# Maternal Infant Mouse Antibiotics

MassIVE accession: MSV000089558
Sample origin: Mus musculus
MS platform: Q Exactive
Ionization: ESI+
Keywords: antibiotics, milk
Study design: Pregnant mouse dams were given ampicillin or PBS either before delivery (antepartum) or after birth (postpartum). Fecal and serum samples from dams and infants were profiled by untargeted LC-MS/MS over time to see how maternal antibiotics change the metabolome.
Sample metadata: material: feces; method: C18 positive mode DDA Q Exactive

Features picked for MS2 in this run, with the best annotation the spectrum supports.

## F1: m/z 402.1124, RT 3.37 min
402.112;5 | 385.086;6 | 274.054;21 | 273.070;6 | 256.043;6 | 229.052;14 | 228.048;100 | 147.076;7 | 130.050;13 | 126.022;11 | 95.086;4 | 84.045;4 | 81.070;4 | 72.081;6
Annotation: Best formula C19H19N3O5S as [M+H]+; not identified further.
Assigned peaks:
- 72.081 C4H10N+
- 84.045 C4H6NO+
- 95.086 C7H11+
- 126.022 C2H8NO3S+
- 130.050 C5H8NO3+
- 147.076 C5H11N2O3+
- 228.048 C13H10NOS+
- 256.043 C14H10NO2S+
- 273.070 C14H13N2O2S+
- 274.054 C14H12NO3S+
- 385.086 C19H17N2O5S+
- 402.112 C19H20N3O5S+ precursor

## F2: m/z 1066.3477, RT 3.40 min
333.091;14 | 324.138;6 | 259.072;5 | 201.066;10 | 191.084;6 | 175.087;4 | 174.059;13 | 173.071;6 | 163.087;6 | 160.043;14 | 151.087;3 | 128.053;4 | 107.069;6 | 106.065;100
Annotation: Not annotated.

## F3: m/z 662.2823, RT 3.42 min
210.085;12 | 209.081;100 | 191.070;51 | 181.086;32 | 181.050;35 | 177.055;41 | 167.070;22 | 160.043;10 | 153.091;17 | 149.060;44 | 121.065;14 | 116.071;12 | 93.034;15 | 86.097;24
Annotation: Ion formula C33H44NO13+; adduct and structure open.
Assigned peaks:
- 93.034 C6H5O+
- 121.065 C8H9O+
- 149.060 C9H9O2+
- 153.091 C9H13O2+
- 167.070 C9H11O3+
- 177.055 C10H9O3+
- 181.050 C9H9O4+
- 181.086 C10H13O3+
- 191.070 C11H11O3+
- 209.081 C11H13O4+

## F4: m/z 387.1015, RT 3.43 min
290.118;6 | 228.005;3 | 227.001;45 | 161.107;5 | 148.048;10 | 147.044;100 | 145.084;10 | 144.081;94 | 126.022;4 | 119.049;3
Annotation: Likely formula C19H18N2O5S ([M+H]+, ion C19H19N2O5S+).
Assigned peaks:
- 144.081 C10H10N+
- 147.044 C9H7O2+
- 161.107 C10H13N2+
- 227.001 C9H7O5S+
- 290.118 C19H16NO2+
Possible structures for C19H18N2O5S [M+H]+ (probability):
- O=C(C=Cc1ccc(OS(=O)(=O)O)cc1)NCCc1c[nH]c2ccccc12 (in silico), p=0.22
- something else, p=0.78

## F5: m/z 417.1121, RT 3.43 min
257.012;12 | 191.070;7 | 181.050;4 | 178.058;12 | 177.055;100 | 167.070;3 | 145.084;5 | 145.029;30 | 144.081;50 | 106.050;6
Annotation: Likely formula C20H20N2O6S ([M+H]+, ion C20H21N2O6S+).
Assigned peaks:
- 106.050 C3H8NO3+
- 144.081 C10H10N+
- 145.029 C9H5O2+
- 177.055 C10H9O3+
- 181.050 C9H9O4+
- 191.070 C11H11O3+
- 257.012 C10H9O6S+
Possible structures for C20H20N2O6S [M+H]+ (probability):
- COc1cc(C=CC(=O)NCCc2c[nH]c3ccccc23)ccc1OS(=O)(=O)O (in silico), p=0.22
- something else, p=0.78

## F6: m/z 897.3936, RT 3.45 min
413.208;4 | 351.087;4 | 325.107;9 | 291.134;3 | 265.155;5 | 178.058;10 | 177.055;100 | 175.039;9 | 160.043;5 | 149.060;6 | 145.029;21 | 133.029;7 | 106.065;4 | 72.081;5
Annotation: No annotation.

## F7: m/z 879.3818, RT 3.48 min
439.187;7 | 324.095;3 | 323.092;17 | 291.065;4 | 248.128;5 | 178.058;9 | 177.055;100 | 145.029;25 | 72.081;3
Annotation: No annotation.

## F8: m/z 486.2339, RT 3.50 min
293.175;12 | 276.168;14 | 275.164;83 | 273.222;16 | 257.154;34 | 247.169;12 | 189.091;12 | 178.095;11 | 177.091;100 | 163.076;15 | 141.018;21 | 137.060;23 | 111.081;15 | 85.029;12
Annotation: Likely formula C23H32O10 ([M+NH4]+, ion C23H36NO10+).
Assigned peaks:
- 85.029 C4H5O2+
- 111.081 C7H11O+
- 137.060 C8H9O2+
- 141.018 C6H5O4+
- 163.076 C10H11O2+
- 177.091 C11H13O2+
- 189.091 C12H13O2+
- 247.169 C16H23O2+
- 257.154 C17H21O2+
- 273.222 C19H29O+
- 275.164 C17H23O3+
- 293.175 C17H25O4+

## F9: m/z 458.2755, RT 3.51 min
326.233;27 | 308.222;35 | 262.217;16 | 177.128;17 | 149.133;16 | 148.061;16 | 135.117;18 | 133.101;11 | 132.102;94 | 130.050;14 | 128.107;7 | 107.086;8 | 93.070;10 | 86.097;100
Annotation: Ion formula C23H40NO8+; adduct and structure open. Class: Carboxylic acids and derivatives.
Assigned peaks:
- 86.097 C5H12N+
- 93.070 C7H9+
- 107.086 C8H11+
- 128.107 C7H14NO+
- 130.050 C5H8NO3+
- 132.102 C6H14NO2+
- 133.101 C10H13+
- 135.117 C10H15+
- 148.061 C5H10NO4+
- 149.133 C11H17+
- 177.128 C12H17O+
- 262.217 C17H28NO+
- 308.222 C18H30NO3+
- 326.233 C18H32NO4+

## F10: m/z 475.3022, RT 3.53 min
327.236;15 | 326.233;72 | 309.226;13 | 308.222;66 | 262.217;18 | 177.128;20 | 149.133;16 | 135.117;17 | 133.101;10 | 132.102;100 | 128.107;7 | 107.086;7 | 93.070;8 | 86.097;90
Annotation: Likely formula C23H39NO8 ([M+NH4]+, ion C23H43N2O8+). Class: Carboxylic acids and derivatives.
Assigned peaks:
- 86.097 C5H12N+
- 93.070 C7H9+
- 107.086 C8H11+
- 128.107 C7H14NO+
- 132.102 C6H14NO2+
- 133.101 C10H13+
- 135.117 C10H15+
- 149.133 C11H17+
- 177.128 C12H17O+
- 262.217 C17H28NO+
- 308.222 C18H30NO3+
- 326.233 C18H32NO4+
Possible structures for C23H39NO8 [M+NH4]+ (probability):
- CCC=CCC1C(CC(=O)NC(C(=O)O)C(C)CC)CCC1OC1OCC(O)C(O)C1O (in silico), p=0.10
- something else, p=0.90

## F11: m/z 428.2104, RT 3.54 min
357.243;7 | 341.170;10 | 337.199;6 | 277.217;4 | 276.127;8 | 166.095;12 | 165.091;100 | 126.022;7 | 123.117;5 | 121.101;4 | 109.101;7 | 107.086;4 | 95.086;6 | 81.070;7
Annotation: Ion formula C21H34NO6S+; adduct and structure open. Class: Benzopyrans.
Assigned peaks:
- 81.070 C6H9+
- 95.086 C7H11+
- 107.086 C8H11+
- 109.101 C8H13+
- 123.117 C9H15+
- 126.022 C2H8NO3S+
- 165.091 C10H13O2+
- 276.127 C12H22NO4S+

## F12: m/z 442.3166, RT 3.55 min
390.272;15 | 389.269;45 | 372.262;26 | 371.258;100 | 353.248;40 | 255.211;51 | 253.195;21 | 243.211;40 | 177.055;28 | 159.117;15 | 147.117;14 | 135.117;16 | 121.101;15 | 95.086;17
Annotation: Likely formula C24H40O6 ([M+NH4]+, ion C24H44NO6+). Class: Steroids and steroid derivatives.
Assigned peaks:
- 95.086 C7H11+
- 121.101 C9H13+
- 135.117 C10H15+
- 147.117 C11H15+
- 159.117 C12H15+
- 177.055 C10H9O3+
- 243.211 C18H27+
- 353.248 C24H33O2+
- 371.258 C24H35O3+
- 389.269 C24H37O4+

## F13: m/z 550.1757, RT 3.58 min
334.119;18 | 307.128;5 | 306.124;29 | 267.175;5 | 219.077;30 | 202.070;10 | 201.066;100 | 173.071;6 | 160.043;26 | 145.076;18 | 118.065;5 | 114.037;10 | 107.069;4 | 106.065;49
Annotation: Likely formula C27H27N5O6S ([M+H]+, ion C27H28N5O6S+). Class: Peptidomimetics.
Assigned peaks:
- 106.065 C7H8N+
- 114.037 C5H8NS+
- 118.065 C8H8N+
- 145.076 C9H9N2+
- 160.043 C6H10NO2S+
- 173.071 C10H9N2O+
- 219.077 C11H11N2O3+

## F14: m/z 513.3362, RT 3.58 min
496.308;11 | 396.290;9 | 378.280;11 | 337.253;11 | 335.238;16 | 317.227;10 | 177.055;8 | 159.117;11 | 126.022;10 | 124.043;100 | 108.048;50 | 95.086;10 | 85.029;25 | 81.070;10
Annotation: Ion formula probably C27H49N2O5S+.
Assigned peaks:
- 81.070 C6H9+
- 85.029 C4H5O2+
- 95.086 C7H11+
- 108.048 C3H10NOS+
- 124.043 C3H10NO2S+
- 126.022 C2H8NO3S+
- 159.117 C12H15+
- 177.055 C10H9O3+
- 396.290 C26H38NO2+
- 496.308 C27H46NO5S+
Possible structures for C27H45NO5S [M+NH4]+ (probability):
- CC(CCC(=O)NCCS(=O)(=O)O)C1CCC2C3CCC4CC(C=O)CCC4(C)C3CCC12C (in silico), p=0.12
- something else, p=0.88

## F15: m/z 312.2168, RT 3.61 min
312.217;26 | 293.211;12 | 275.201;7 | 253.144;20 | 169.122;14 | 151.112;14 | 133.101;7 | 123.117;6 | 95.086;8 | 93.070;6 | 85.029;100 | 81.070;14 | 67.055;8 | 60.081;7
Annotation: acylcarnitine; CAR 10:2; C17H29NO4; [M+H]+.
Assigned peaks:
- 60.081 C3H10N+
- 67.055 C5H7+
- 81.070 C6H9+
- 85.029 C4H5O2+
- 93.070 C7H9+
- 95.086 C7H11+
- 123.117 C9H15+
- 133.101 C10H13+
- 151.112 C10H15O+
- 169.122 C10H17O2+
- 253.144 C14H21O4+
- 312.217 C17H30NO4+ precursor

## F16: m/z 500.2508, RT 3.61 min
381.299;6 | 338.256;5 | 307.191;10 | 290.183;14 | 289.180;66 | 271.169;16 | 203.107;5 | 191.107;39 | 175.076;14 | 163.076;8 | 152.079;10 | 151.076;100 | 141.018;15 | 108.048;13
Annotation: Likely formula C24H34O10 ([M+NH4]+, ion C24H38NO10+).
Assigned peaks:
- 141.018 C6H5O4+
- 151.076 C9H11O2+
- 163.076 C10H11O2+
- 175.076 C11H11O2+
- 191.107 C12H15O2+
- 203.107 C13H15O2+
- 271.169 C18H23O2+
- 289.180 C18H25O3+
- 307.191 C18H27O4+

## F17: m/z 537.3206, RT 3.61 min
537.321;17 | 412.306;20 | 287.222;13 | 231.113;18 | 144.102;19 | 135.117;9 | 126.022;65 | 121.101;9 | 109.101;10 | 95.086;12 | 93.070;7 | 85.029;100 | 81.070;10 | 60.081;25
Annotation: Likely formula C25H48N2O8S ([M+H]+, ion C25H49N2O8S+). Class: Fatty Acyls.
Assigned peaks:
- 60.081 C3H10N+
- 81.070 C6H9+
- 85.029 C4H5O2+
- 93.070 C7H9+
- 95.086 C7H11+
- 109.101 C8H13+
- 121.101 C9H13+
- 126.022 C2H8NO3S+
- 135.117 C10H15+
- 144.102 C7H14NO2+
- 231.113 C13H15N2O2+
- 287.222 C16H31O4+
- 412.306 C23H42NO5+
- 537.321 C25H49N2O8S+ precursor
Possible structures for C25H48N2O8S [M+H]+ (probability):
- C[N+](C)(C)CC(CC(=O)[O-])OC(=O)CCCCCCCCCCCCCCC(=O)NCCS(=O)(=O)O (in silico), p=0.21
- something else, p=0.79

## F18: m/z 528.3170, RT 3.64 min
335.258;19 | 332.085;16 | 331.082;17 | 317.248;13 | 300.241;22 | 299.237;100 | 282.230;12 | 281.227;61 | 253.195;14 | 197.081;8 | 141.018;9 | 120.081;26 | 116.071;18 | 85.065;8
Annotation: Ion formula C27H46NO9+; adduct and structure open. Class: Steroids and steroid derivatives.
Assigned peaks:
- 85.065 C5H9O+
- 141.018 C6H5O4+
- 197.081 C10H13O4+
- 253.195 C19H25+
- 281.227 C21H29+
- 299.237 C21H31O+
- 317.248 C21H33O2+
- 335.258 C21H35O3+

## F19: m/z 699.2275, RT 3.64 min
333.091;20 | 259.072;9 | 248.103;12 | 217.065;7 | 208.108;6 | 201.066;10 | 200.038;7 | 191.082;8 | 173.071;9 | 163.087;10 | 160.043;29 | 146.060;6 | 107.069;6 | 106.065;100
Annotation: Ion formula C32H39N6O8S2+; adduct and structure open. Class: Peptidomimetics.
Assigned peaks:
- 106.065 C7H8N+
- 146.060 C9H8NO+
- 160.043 C6H10NO2S+
- 163.087 C9H11N2O+
- 173.071 C10H9N2O+
- 191.082 C10H11N2O2+
- 200.038 C8H10NO3S+
- 208.108 C10H14N3O2+
- 248.103 C12H14N3O3+

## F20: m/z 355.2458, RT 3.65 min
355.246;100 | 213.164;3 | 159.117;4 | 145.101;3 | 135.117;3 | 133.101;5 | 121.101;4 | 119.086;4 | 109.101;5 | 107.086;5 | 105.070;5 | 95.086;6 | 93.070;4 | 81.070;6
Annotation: Likely formula C18H36O5 ([M+Na]+, ion C18H36NaO5+). Class: Fatty Acyls. Another ion of the same compound would help confirm this.
Assigned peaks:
- 81.070 C6H9+
- 93.070 C7H9+
- 95.086 C7H11+
- 105.070 C8H9+
- 107.086 C8H11+
- 109.101 C8H13+
- 119.086 C9H11+
- 121.101 C9H13+
- 133.101 C10H13+
- 135.117 C10H15+
- 145.101 C11H13+
- 159.117 C12H15+
- 213.164 C16H21+
- 355.246 C18H36NaO5+ precursor

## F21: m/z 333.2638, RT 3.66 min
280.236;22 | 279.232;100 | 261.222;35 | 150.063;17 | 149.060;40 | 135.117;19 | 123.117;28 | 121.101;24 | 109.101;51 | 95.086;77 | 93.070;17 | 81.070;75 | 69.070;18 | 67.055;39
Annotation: Likely formula C18H36O5 ([M+H]+, ion C18H37O5+). Class: Fatty Acyls.
Assigned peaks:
- 67.055 C5H7+
- 69.070 C5H9+
- 81.070 C6H9+
- 93.070 C7H9+
- 95.086 C7H11+
- 109.101 C8H13+
- 121.101 C9H13+
- 123.117 C9H15+
- 135.117 C10H15+
- 261.222 C18H29O+
- 279.232 C18H31O2+
Possible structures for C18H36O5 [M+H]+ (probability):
- CCCCCC(O)C(O)CC(O)CCCCCCCCC(=O)O (in silico), p=0.05
- 9,10,13-trihydroxystearic acid, CCCCCC(O)CCC(O)C(O)CCCCCCCC(=O)O, p=0.04
- 9,12,13-trihydroxyoctadecanoic acid, CCCCCC(O)C(O)CCC(O)CCCCCCCC(=O)O (in silico), p=0.03
- something else, p=0.88

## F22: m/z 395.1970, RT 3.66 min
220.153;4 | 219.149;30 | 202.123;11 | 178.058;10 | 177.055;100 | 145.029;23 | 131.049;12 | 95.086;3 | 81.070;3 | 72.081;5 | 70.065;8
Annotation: Likely formula C23H26N2O4 ([M+H]+, ion C23H27N2O4+). Class: Cinnamic acids and derivatives.
Assigned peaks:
- 70.065 C4H8N+
- 72.081 C4H10N+
- 131.049 C9H7O+
- 145.029 C9H5O2+
- 177.055 C10H9O3+
- 202.123 C13H16NO+
- 219.149 C13H19N2O+
Possible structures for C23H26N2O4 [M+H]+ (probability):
- COc1cc(C=CC(=O)N(CCCCN)C(=O)C=Cc2ccccc2)ccc1O (in silico), p=0.09
- COc1cc(C=CC(O)=NCCCCNC(=O)C=Cc2ccccc2)ccc1O (in silico), p=0.05
- something else, p=0.86

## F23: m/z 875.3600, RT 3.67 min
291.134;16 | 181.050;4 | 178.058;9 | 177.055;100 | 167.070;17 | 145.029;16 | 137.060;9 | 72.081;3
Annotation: No annotation.

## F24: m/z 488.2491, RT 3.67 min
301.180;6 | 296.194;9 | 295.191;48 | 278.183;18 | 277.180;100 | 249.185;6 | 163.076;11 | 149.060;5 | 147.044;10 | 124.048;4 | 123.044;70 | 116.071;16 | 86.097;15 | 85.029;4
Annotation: Likely formula C23H34O10 ([M+NH4]+, ion C23H38NO10+).
Assigned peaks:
- 85.029 C4H5O2+
- 123.044 C7H7O2+
- 147.044 C9H7O2+
- 149.060 C9H9O2+
- 163.076 C10H11O2+
- 249.185 C16H25O2+
- 277.180 C17H25O3+
- 295.191 C17H27O4+
Possible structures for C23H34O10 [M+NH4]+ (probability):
- O=C(O)CCCCCCCCCCc1cc(O)cc(OC2OC(C(=O)O)C(O)C(O)C2O)c1 (in silico), p=0.12
- something else, p=0.88

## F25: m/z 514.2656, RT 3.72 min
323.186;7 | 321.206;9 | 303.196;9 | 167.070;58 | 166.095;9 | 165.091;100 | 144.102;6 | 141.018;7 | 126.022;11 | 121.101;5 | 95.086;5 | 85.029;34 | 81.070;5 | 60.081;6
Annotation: Likely formula C25H36O10 ([M+NH4]+, ion C25H40NO10+). Class: Organooxygen compounds.
Assigned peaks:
- 81.070 C6H9+
- 85.029 C4H5O2+
- 95.086 C7H11+
- 121.101 C9H13+
- 141.018 C6H5O4+
- 165.091 C10H13O2+
- 167.070 C9H11O3+
- 303.196 C19H27O3+
- 321.206 C19H29O4+
- 323.186 C18H27O5+
Possible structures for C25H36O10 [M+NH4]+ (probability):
- alpha-CMBHC glucuronide, Cc1c(C)c2c(c(C)c1OC1OC(C(=O)O)C(O)C(O)C1O)CCC(C)(CCCC(C)C(=O)O)O2, p=0.31
- Cc1c(C)c2c(c(C)c1O)CCC(C)(CCCC(C)C(=O)OC1OC(C(=O)O)C(O)C(O)C1O)O2 (in silico), p=0.04
- something else, p=0.65

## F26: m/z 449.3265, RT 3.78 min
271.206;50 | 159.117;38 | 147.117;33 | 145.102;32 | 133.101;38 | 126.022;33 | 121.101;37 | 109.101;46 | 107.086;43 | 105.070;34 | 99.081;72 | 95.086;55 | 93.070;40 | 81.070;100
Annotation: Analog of Methyl Deoxycholate (COC(=O)CCC(C)C1CCC2C3CCC4CC(O)CCC4(C)C3CC(O)C12C); mass difference +42.0106, +C2H2O. That gives C27H44O5 ([M+H]+). The formula is firmer than the structure.
Assigned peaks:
- 81.070 C6H9+
- 93.070 C7H9+
- 95.086 C7H11+
- 99.081 C6H11O+
- 105.070 C8H9+
- 107.086 C8H11+
- 109.101 C8H13+
- 121.101 C9H13+
- 133.101 C10H13+
- 145.102 C11H13+
- 147.117 C11H15+
- 159.117 C12H15+

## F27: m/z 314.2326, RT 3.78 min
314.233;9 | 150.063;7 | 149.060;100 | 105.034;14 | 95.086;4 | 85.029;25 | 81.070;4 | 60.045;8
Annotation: Level 4: C17H32NO4+.
Assigned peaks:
- 60.045 C2H6NO+
- 81.070 C6H9+
- 85.029 C4H5O2+
- 105.034 C7H5O+
- 149.060 C9H9O2+
- 314.233 C17H32NO4+ precursor

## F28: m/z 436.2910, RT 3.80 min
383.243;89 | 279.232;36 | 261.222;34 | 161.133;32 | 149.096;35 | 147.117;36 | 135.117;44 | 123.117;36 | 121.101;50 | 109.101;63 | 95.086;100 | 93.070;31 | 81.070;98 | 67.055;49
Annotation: Likely formula C21H38O8 ([M+NH4]+, ion C21H42NO8+).
Assigned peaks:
- 67.055 C5H7+
- 81.070 C6H9+
- 93.070 C7H9+
- 95.086 C7H11+
- 109.101 C8H13+
- 121.101 C9H13+
- 123.117 C9H15+
- 135.117 C10H15+
- 147.117 C11H15+
- 149.096 C10H13O+
- 161.133 C12H17+
- 261.222 C18H29O+
- 279.232 C18H31O2+
- 383.243 C21H35O6+

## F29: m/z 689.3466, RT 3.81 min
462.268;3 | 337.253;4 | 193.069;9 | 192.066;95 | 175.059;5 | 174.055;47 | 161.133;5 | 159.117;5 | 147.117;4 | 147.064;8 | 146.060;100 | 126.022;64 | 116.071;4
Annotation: Unknown.

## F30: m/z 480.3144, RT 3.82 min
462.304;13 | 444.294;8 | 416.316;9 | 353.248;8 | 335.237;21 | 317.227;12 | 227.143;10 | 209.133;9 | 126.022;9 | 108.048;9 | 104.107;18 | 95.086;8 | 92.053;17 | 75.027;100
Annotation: Likely formula C27H45NO4S ([M+H]+, ion C27H46NO4S+). Class: Steroids and steroid derivatives.
Assigned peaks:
- 75.027 C3H7S+
- 92.053 C3H10NS+
- 95.086 C7H11+
- 104.107 C5H14NO+
- 108.048 C3H10NOS+
- 126.022 C2H8NO3S+
- 209.133 C16H17+
- 227.143 C16H19O+
- 317.227 C24H29+
- 335.237 C24H31O+
- 353.248 C24H33O2+
- 416.316 C26H42NO3+
- 444.294 C27H42NO2S+
- 462.304 C27H44NO3S+
Possible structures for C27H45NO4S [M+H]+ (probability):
- CSCCNC(=O)CCC(C)C1CCC2C3C(O)CC4CC(O)CCC4(C)C3CC(=O)C12C (in silico), p=0.21
- something else, p=0.79

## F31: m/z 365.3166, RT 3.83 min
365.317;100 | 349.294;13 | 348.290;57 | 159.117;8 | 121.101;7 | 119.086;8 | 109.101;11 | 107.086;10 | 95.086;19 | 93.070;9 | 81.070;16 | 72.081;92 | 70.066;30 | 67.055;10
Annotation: Ion formula C22H41N2O2+; adduct and structure open.
Assigned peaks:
- 67.055 C5H7+
- 70.066 C4H8N+
- 72.081 C4H10N+
- 81.070 C6H9+
- 93.070 C7H9+
- 95.086 C7H11+
- 107.086 C8H11+
- 109.101 C8H13+
- 119.086 C9H11+
- 121.101 C9H13+
- 159.117 C12H15+
- 348.290 C22H38NO2+
- 365.317 C22H41N2O2+ precursor

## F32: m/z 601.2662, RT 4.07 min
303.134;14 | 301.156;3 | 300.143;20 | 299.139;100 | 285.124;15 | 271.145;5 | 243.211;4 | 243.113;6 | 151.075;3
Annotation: Ion formula C33H37N4O7+; adduct and structure open. Class: Tetrapyrroles and derivatives.
Assigned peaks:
- 243.113 C14H15N2O2+
- 271.145 C16H19N2O2+
- 285.124 C16H17N2O3+
- 299.139 C17H19N2O3+
- 303.134 C16H19N2O4+

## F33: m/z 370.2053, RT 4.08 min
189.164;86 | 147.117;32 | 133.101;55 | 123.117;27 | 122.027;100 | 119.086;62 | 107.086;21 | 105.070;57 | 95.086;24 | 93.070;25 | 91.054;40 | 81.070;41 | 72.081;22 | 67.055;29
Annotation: Likely formula C19H31NO4S ([M+H]+, ion C19H32NO4S+).
Assigned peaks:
- 67.055 C5H7+
- 72.081 C4H10N+
- 81.070 C6H9+
- 91.054 C7H7+
- 93.070 C7H9+
- 95.086 C7H11+
- 105.070 C8H9+
- 107.086 C8H11+
- 119.086 C9H11+
- 122.027 C3H8NO2S+
- 123.117 C9H15+
- 133.101 C10H13+
- 147.117 C11H15+
- 189.164 C14H21+
Possible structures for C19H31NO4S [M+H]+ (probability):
- CCCCCCCC=CC=CC=CC(CC(=O)O)SCC(N)C(=O)O (in silico), p=0.14
- something else, p=0.86
